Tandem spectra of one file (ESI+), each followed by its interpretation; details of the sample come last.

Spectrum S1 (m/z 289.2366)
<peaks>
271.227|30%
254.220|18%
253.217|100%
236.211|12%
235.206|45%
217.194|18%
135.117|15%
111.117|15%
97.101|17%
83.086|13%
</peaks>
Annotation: The ion is C16H33O4+. (p = 0.97). RT 5.1 min.
Fragment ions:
- 271.227 C16H31O3+ (loss of H2O)
- 253.217 C16H29O2+ (loss of 2 H2O)
- 235.206 C16H27O+ (loss of 3 H2O)
- 217.194 C16H25+ (loss of H8O4)
- 135.117 C10H15+ (loss of C6H18O4)
- 111.117 C8H15+ (loss of C8H18O4)
- 97.101 C7H13+ (loss of C9H20O4)
- 83.086 C6H11+
Candidates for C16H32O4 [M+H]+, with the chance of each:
- 0.05 10,16-dihydroxyhexadecanoic acid, O=C(O)CCCCCCCCC(O)CCCCCCO
- 0.04 9,10-Dihydroxyhexadecanoic acid, CCCCCCC(O)C(O)CCCCCCCC(=O)O
- 0.04 7,16-dihydroxyhexadecanoic acid, O=C(O)CCCCCC(O)CCCCCCCCCO
- 0.87 other

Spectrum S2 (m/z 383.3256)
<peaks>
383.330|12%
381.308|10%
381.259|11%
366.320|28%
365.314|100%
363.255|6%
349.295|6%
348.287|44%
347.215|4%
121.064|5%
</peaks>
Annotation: Ion C22H43N2O3+, likely [M+H]+ of C22H42N2O3; structure open. (p = 0.91). RT 5.2 min.
Fragment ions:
- 383.330 C22H43N2O3+ (precursor)
- 365.314 C22H41N2O2+ (loss of H2O)
- 348.287 C22H38NO2+ (loss of H2O + NH3)
- 121.064 C8H9O+

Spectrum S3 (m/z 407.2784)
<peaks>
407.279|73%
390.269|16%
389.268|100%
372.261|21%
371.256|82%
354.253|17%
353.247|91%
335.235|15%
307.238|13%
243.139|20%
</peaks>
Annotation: C24H38O5, [M+H]+: 3-alpha-7-beta-12-keto or an isomer (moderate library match). CC(CCC(=O)O)C1CCC2C3C(O)CC4CC(O)CCC4(C)C3CC(=O)C12C Could also be 7-Ketodeoxycholic acid (CC(CCC(=O)O)C1CCC2C3C(=O)CC4CC(O)CCC4(C)C3CC(O)C12C). RT 5.3 min.
Fragment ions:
- 407.279 C24H39O5+ (precursor)
- 389.268 C24H37O4+ (loss of H2O)
- 371.256 C24H35O3+ (loss of 2 H2O)
- 353.247 C24H33O2+ (loss of 3 H2O)
- 335.235 C24H31O+ (loss of H8O4)

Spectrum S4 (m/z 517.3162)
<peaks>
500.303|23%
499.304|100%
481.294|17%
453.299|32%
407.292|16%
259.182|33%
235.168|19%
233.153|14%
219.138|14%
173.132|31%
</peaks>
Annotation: Ion C30H45O7+, likely [M+H]+ of C30H44O7; structure open. (p = 0.93). RT 5.3 min.
Fragment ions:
- 499.304 C30H43O6+ (loss of H2O)
- 481.294 C30H41O5+ (loss of 2 H2O)
- 453.299 C29H41O4+ (loss of CH2O2 + H2O)
- 407.292 C28H39O2+ (loss of C2H6O5)
- 235.168 C15H23O2+
- 233.153 C15H21O2+
- 219.138 C14H19O2+
- 173.132 C13H17+

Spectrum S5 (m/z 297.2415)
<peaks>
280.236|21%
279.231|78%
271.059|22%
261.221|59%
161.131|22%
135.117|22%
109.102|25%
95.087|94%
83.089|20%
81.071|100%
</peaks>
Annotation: The ion is C18H33O3+. (p = 1.00). RT 5.5 min.
Fragment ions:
- 279.231 C18H31O2+ (loss of H2O)
- 261.221 C18H29O+ (loss of 2 H2O)
- 135.117 C10H15+ (loss of C8H18O3)
- 109.102 C8H13+ (loss of C10H20O3)
- 81.071 C6H9+

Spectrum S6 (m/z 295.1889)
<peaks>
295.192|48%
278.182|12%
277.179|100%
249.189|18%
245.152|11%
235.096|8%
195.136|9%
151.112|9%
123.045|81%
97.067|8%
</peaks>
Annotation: The ion is C17H27O4+. (p = 0.92). RT 5.8 min.
Fragment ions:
- 295.192 C17H27O4+ (precursor)
- 277.179 C17H25O3+ (loss of H2O)
- 245.152 C16H21O2+ (loss of CH6O2)
- 151.112 C10H15O+ (loss of C7H12O3)
- 123.045 C7H7O2+ (loss of C10H20O2)
Candidates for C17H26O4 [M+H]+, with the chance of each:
- 0.10 11-(3,4-dihydroxyphenyl)undecanoic acid, O=C(O)CCCCCCCCCCc1ccc(O)c(O)c1
- 0.07 2-decyl-4,6-dihydroxybenzoic acid, CCCCCCCCCCc1cc(O)cc(O)c1C(=O)O
- 0.05 11-(2,5-dihydroxyphenyl)undecanoic acid, O=C(O)CCCCCCCCCCc1cc(O)ccc1O
- 0.78 other

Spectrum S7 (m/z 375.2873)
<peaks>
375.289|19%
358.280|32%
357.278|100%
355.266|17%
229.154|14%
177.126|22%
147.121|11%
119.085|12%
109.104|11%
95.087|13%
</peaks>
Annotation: The ion is C24H39O3+. Class: Steroids and steroid derivatives. (p = 0.99). RT 5.9 min.
Fragment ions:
- 375.289 C24H39O3+ (precursor)
- 357.278 C24H37O2+ (loss of H2O)
- 177.126 C12H17O+ (loss of C12H22O2)
- 119.085 C9H11+

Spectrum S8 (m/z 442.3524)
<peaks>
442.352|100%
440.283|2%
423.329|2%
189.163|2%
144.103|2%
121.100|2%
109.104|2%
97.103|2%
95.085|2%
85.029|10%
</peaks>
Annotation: Level 3: CAR 18:1;O | C25H47NO5 | [M+H]+. RT 6.1 min.
Fragment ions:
- 442.352 C25H48NO5+ (precursor)
- 189.163 C14H21+
- 144.103 C7H14NO2+
- 121.100 C9H13+
- 95.085 C7H11+
- 85.029 C4H5O2+

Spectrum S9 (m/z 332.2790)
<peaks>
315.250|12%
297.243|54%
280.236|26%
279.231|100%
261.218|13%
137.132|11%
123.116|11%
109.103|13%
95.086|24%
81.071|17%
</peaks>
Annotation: Ion C18H38NO4+, likely [M+NH4]+ of C18H34O4; structure open. (p = 0.94). RT 6.2 min.
Fragment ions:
- 297.243 C18H33O3+ (loss of H2O + NH3)
- 279.231 C18H31O2+ (loss of 2 H2O + NH3)
- 137.132 C10H17+ (loss of C8H21NO4)
- 123.116 C9H15+
- 95.086 C7H11+

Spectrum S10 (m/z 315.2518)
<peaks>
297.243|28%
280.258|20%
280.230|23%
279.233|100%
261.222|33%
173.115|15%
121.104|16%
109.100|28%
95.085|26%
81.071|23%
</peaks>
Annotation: The ion is C18H35O4+. (p = 1.00). RT 6.2 min.
Fragment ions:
- 297.243 C18H33O3+ (loss of H2O)
- 279.233 C18H31O2+ (loss of 2 H2O)
- 261.222 C18H29O+ (loss of 3 H2O)
- 109.100 C8H13+
- 95.085 C7H11+

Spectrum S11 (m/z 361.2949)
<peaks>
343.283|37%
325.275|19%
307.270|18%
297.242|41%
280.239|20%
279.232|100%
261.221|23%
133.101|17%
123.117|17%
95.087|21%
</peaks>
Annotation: Ion C20H41O5+, likely [M+H]+ of C20H40O5; structure open. (p = 0.94). RT 6.3 min.
Fragment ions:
- 343.283 C20H39O4+ (loss of H2O)
- 325.275 C20H37O3+ (loss of 2 H2O)
- 297.242 C18H33O3+ (loss of C2H8O2)
- 279.232 C18H31O2+ (loss of C2H10O3)
- 261.221 C18H29O+ (loss of C2H12O4)
- 133.101 C10H13+
- 123.117 C9H15+
Candidates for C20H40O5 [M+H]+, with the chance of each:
- 0.13 12-ethoxy-9,13-dihydroxyoctadecanoic acid, CCCCCC(O)C(CCC(O)CCCCCCCC(=O)O)OCC
- 0.11 ethyl 9,10,18-trihydroxyoctadecanoate, CCOC(=O)CCCCCCCC(O)C(O)CCCCCCCCO
- 0.05 ethyl 9,10,12-trihydroxyoctadecanoate, CCCCCCC(O)CC(O)C(O)CCCCCCCC(=O)OCC
- 0.05 CCOC(CCCCCCCC(=O)O)C(O)CCCCCCCCO (in silico)
- 0.66 other

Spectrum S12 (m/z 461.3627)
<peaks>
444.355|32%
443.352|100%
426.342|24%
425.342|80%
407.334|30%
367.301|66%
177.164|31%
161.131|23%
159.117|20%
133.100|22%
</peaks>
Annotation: The ion is C29H49O4+. (p = 1.00). RT 6.7 min.
Fragment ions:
- 443.352 C29H47O3+ (loss of H2O)
- 425.342 C29H45O2+ (loss of 2 H2O)
- 367.301 C26H39O+ (loss of C3H10O3)
- 177.164 C13H21+
- 161.131 C12H17+
- 159.117 C12H15+
- 133.100 C10H13+

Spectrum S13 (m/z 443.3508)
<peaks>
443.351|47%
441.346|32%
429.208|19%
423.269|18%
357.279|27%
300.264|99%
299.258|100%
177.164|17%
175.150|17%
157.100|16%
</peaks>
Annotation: The ion is C29H47O3+. (p = 0.91). RT 6.8 min.
Fragment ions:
- 443.351 C29H47O3+ (precursor)
- 357.279 C24H37O2+ (loss of C5H10O)
- 299.258 C18H35O3+ (loss of C11H12)
- 177.164 C13H21+
- 157.100 C12H13+

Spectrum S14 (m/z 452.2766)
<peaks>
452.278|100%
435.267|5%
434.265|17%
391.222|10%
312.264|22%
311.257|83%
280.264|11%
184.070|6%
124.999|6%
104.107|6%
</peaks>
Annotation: The ion is C21H43NO7P+. Class: Glycerophospholipids. (p = 1.00). RT 7.0 min.
Fragment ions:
- 452.278 C21H43NO7P+ (precursor)
- 434.265 C21H41NO6P+ (loss of H2O)
- 391.222 C19H36O6P+ (loss of C2H7NO)
- 311.257 C19H35O3+ (loss of C2H8NO4P)
- 280.264 C18H34NO+ (loss of C3H9O6P)
- 104.107 C5H14NO+

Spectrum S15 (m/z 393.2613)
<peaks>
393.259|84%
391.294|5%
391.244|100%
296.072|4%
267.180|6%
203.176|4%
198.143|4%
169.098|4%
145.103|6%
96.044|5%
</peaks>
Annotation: Unknown. RT 7.1 min.

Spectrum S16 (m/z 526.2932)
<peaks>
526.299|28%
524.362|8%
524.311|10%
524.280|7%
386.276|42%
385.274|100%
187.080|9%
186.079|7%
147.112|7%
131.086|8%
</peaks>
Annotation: The ion is C27H45NO7P+. (p = 0.98). RT 7.2 min.
Fragment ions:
- 385.274 C25H37O3+ (loss of C2H8NO4P)
- 131.086 C10H11+

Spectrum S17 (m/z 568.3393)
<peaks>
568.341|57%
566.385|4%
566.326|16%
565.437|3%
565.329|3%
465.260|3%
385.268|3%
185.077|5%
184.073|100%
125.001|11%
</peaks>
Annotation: The ion is C30H51NO7P+. (p = 0.99). RT 7.2 min.
Fragment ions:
- 568.341 C30H51NO7P+ (precursor)
- 184.073 C5H15NO4P+

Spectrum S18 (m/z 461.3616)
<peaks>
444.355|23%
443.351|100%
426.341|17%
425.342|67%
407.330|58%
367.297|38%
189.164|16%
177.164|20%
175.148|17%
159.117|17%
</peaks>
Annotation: The ion is C29H49O4+. (p = 1.00). RT 7.3 min.
Fragment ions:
- 443.351 C29H47O3+ (loss of H2O)
- 425.342 C29H45O2+ (loss of 2 H2O)
- 407.330 C29H43O+ (loss of 3 H2O)
- 367.297 C26H39O+ (loss of C3H10O3)
- 189.164 C14H21+
- 177.164 C13H21+
- 175.148 C13H19+
- 159.117 C12H15+

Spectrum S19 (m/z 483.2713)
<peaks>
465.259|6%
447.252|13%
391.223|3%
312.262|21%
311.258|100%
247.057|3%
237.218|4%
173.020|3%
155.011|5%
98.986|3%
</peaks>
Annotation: The ion is C22H44O9P+. (p = 0.98). RT 7.3 min.
Fragment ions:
- 465.259 C22H42O8P+ (loss of H2O)
- 447.252 C22H40O7P+ (loss of 2 H2O)
- 311.258 C19H35O3+ (loss of C3H9O6P)
- 155.011 C3H8O5P+

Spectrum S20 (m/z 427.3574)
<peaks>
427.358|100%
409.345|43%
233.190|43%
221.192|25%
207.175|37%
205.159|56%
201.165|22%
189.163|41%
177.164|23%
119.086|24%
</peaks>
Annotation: The ion is C29H47O2+. Class: Prenol lipids. (p = 1.00). RT 7.6 min.
Fragment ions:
- 409.345 C29H45O+ (loss of H2O)
- 233.190 C16H25O+ (loss of C13H22O)
- 207.175 C14H23O+
- 205.159 C14H21O+
- 189.163 C14H21+
- 177.164 C13H21+

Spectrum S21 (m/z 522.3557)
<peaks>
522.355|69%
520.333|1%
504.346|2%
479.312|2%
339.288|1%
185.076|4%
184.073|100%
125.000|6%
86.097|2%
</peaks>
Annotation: The ion is C26H53NO7P+. (p = 1.00). RT 7.7 min.
Fragment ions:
- 522.355 C26H53NO7P+ (precursor)
- 184.073 C5H15NO4P+
- 125.000 C2H6O4P+

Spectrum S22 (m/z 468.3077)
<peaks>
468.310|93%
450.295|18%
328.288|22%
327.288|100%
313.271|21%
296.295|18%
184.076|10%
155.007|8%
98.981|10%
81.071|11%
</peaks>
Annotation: The ion is C22H47NO7P+. (p = 0.99). RT 7.8 min.
Fragment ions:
- 468.310 C22H47NO7P+ (precursor)
- 450.295 C22H45NO6P+ (loss of H2O)
- 327.288 C20H39O3+ (loss of C2H8NO4P)
- 296.295 C19H38NO+ (loss of C3H9O6P)
- 184.076 C12H10NO+
- 81.071 C6H9+

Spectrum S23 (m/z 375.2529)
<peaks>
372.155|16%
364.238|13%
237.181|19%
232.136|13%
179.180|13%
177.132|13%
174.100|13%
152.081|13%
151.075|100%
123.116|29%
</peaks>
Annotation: The ion is C23H35O4+. (p = 0.93). RT 7.9 min.
Fragment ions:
- 179.180 C13H23+ (loss of C10H12O4)
- 151.075 C9H11O2+
- 123.116 C9H15+

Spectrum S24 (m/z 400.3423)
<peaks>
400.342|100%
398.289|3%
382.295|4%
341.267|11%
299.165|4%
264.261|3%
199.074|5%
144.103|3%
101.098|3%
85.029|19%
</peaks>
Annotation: The ion is C23H46NO4+. (p = 0.99). RT 8.0 min.
Fragment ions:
- 400.342 C23H46NO4+ (precursor)
- 341.267 C20H37O4+ (loss of C3H9N)
- 85.029 C4H5O2+

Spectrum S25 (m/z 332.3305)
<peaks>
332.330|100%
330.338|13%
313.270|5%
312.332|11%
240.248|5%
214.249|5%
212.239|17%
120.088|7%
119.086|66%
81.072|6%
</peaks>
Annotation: The ion is C23H42N+. (p = 0.97). RT 8.0 min.
Fragment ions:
- 332.330 C23H42N+ (precursor)
- 119.086 C9H11+

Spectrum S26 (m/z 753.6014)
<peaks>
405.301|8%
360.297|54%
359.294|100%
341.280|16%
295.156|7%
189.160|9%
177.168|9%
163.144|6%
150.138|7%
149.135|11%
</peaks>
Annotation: The ion is C48H81O6+. (p = 0.98). RT 8.2 min.
Fragment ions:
- 405.301 C25H41O4+
- 359.294 C24H39O2+

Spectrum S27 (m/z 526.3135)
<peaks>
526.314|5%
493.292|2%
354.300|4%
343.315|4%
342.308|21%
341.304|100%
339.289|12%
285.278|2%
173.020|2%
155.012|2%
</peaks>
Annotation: The ion is C24H49NO9P+. Class: Glycerophospholipids. (p = 1.00). RT 8.2 min.
Fragment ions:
- 526.314 C24H49NO9P+ (precursor)
- 354.300 C21H40NO3+ (loss of C3H9O6P)
- 341.304 C21H41O3+ (loss of C3H8NO6P)
- 339.289 C21H39O3+ (loss of C3H10NO6P)

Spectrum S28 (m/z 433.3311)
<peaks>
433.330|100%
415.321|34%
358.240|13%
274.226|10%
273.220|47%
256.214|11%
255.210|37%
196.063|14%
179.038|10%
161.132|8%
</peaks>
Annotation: Ion C27H45O4+, likely [M+H]+ of C27H44O4; structure open. (p = 0.95). RT 8.3 min.
Fragment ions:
- 433.330 C27H45O4+ (precursor)
- 415.321 C27H43O3+ (loss of H2O)
- 273.220 C19H29O+ (loss of C8H16O3)
- 255.210 C19H27+ (loss of C8H18O4)
- 161.132 C12H17+

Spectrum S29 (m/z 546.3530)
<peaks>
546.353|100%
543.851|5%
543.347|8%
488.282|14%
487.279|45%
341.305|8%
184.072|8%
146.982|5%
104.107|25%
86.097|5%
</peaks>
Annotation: The ion is C26H54NNaO7P+. (p = 1.00). RT 8.5 min.
Fragment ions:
- 546.353 C26H54NNaO7P+ (precursor)
- 487.279 C23H45NaO7P+ (loss of C3H9N)
- 341.305 C21H41O3+
- 184.072 C9H12O4+•
- 146.982 C2H5NaO4P+
- 104.107 C5H14NO+

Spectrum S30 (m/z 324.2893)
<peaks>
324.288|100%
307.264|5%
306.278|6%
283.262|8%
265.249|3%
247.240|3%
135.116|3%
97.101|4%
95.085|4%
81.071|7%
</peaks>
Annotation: The ion is C20H38NO2+. (p = 1.00). RT 8.5 min.
Fragment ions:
- 324.288 C20H38NO2+ (precursor)
- 307.264 C20H35O2+ (loss of NH3)
- 306.278 C20H36NO+ (loss of H2O)
- 283.262 C18H35O2+ (loss of C2H3N)
- 135.116 C10H15+ (loss of C10H23NO2)
- 97.101 C7H13+
- 95.085 C7H11+

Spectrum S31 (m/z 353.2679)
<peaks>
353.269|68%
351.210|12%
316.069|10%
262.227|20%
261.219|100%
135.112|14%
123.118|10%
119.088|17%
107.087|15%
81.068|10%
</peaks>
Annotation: The ion is C21H37O4+. (p = 0.98). RT 8.6 min.
Fragment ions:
- 353.269 C21H37O4+ (precursor)
- 262.227 C18H30O+•
- 261.219 C18H29O+ (loss of C3H8O3)
- 123.118 C9H15+

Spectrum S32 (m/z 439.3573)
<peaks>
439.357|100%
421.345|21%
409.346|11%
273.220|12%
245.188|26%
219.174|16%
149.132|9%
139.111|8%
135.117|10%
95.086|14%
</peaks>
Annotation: The ion is C30H47O2+. (p = 1.00). RT 8.8 min.
Fragment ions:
- 439.357 C30H47O2+ (precursor)
- 421.345 C30H45O+ (loss of H2O)
- 409.346 C29H45O+ (loss of CH2O)
- 273.220 C19H29O+ (loss of C11H18O)
- 245.188 C17H25O+ (loss of C13H22O)
- 219.174 C15H23O+
- 149.132 C11H17+
- 139.111 C9H15O+
- 135.117 C10H15+
- 95.086 C7H11+

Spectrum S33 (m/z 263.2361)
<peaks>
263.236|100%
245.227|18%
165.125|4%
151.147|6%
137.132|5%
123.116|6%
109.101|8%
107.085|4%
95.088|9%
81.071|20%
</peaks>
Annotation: The ion is C18H31O+. May be an in-source fragment. (p = 1.00). RT 9.2 min.
Fragment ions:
- 263.236 C18H31O+ (precursor)
- 245.227 C18H29+ (loss of H2O)
- 137.132 C10H17+ (loss of C8H14O)
- 123.116 C9H15+ (loss of C9H16O)
- 109.101 C8H13+ (loss of C10H18O)
- 107.085 C8H11+ (loss of C10H20O)
- 81.071 C6H9+ (loss of C12H22O)

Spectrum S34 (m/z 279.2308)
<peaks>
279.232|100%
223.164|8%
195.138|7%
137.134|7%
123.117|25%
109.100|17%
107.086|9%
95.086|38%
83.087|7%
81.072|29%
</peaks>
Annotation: The ion is C18H31O2+. (p = 1.00). RT 9.3 min.
Fragment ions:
- 279.232 C18H31O2+ (precursor)
- 195.138 C12H19O2+ (loss of C6H12)
- 123.117 C9H15+ (loss of C9H16O2)
- 109.100 C8H13+ (loss of C10H18O2)
- 107.086 C8H11+ (loss of C10H20O2)
- 95.086 C7H11+ (loss of C11H20O2)

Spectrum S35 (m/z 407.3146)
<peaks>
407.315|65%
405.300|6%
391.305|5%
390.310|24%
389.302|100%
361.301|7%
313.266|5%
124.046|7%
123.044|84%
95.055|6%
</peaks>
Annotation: Ion C25H43O4+, likely [M+H]+ of C25H42O4; structure open. (p = 0.95). RT 9.3 min.
Fragment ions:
- 407.315 C25H43O4+ (precursor)
- 390.310 C25H42O3+•
- 389.302 C25H41O3+ (loss of H2O)
- 123.044 C7H7O2+
Candidates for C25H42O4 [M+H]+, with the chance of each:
- 0.10 O=C(O)CCCCCCCCCCCCCCCCCCc1cc(O)cc(O)c1 (in silico)
- 0.90 other

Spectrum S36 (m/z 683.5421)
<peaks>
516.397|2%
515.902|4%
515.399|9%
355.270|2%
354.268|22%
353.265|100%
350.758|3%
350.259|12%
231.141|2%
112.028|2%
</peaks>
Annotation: The ion is C38H76NaO8+. (p = 0.99). RT 9.5 min.
Fragment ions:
- 353.265 C19H38NaO4+

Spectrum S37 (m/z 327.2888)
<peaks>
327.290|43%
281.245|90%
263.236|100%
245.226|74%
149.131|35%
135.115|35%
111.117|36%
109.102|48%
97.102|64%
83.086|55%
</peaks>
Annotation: The ion is C20H39O3+. (p = 0.94). RT 9.6 min.
Fragment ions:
- 327.290 C20H39O3+ (precursor)
- 263.236 C18H31O+ (loss of C2H8O2)
- 245.226 C18H29+ (loss of C2H10O3)
- 111.117 C8H15+
- 109.102 C8H13+
- 97.102 C7H13+
- 83.086 C6H11+

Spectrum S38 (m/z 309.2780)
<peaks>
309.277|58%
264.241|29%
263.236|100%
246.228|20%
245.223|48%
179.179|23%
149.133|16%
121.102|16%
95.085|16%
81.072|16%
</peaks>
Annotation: Ion C20H37O2+, likely [M+H]+ of C20H36O2; structure open. (p = 0.95). RT 9.8 min.
Fragment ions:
- 309.277 C20H37O2+ (precursor)
- 263.236 C18H31O+ (loss of C2H6O)
- 179.179 C13H23+ (loss of C7H14O2)
- 149.133 C11H17+ (loss of C9H20O2)
- 121.102 C9H13+ (loss of C11H24O2)
- 95.085 C7H11+

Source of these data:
Source: Mus musculus
MS platform: maXis
Study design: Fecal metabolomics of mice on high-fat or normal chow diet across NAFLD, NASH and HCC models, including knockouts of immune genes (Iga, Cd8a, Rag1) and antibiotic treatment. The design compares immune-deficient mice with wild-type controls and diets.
Sample metadata: antibiotics: none; genotype: wild type; strain: C57Bl/6; method: reverse phase C18, ESI positive, maXis Impact HD; material: feces; time: 6 months; treatment: normal chow diet; extract: ethanol-water (9:1)
Dataset: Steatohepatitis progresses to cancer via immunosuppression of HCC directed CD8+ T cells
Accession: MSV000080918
